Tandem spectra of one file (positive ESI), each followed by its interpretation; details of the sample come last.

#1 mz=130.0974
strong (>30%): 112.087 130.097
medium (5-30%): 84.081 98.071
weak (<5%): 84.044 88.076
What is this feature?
Composition C5H12N3O+; not identified further. Retention time: 0.3 min.
Peak formulas, by exact mass: 130.097 C5H12N3O+ (precursor) | 112.087 C5H10N3+ loss of H2O | 98.071 C4H8N3+ loss of CH4O

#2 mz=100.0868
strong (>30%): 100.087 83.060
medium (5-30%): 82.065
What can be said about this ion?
C4H10N3+; most likely C4H9N3 as [M+H]+. No structure assigned. Retention time: 0.3 min.
Peak formulas, by exact mass: 100.087 C4H10N3+ (precursor) | 83.060 C4H7N2+ loss of NH3

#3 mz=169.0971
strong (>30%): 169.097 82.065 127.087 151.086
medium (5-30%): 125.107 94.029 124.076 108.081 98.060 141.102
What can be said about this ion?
Composition C8H13N2O2+; not identified further. Retention time: 0.6 min.
Peak formulas, by exact mass: 169.097 C8H13N2O2+ (precursor) | 151.086 C8H11N2O+ loss of H2O | 141.102 C7H13N2O+ loss of CO | 127.087 C6H11N2O+ loss of C2H2O | 125.107 C7H13N2+ loss of CO2 | 124.076 C7H10NO+ loss of CH3NO | 108.081 C7H10N+ loss of CH3NO2 | 98.060 C5H8NO+ loss of C3H5NO | 94.029 C5H4NO+ loss of C3H9NO | 82.065 C5H8N+ loss of C3H5NO2

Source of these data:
Sample origin: Homo sapiens
Mass spectrometer: Q Exactive
Study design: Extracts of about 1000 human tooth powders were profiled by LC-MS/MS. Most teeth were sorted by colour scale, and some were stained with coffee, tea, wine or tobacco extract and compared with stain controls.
Material: tooth powder
Method: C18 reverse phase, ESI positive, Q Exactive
Extract: methanol-water (1:1)
Clinical group: no disease reported
Dataset: phase2 1000 teeth
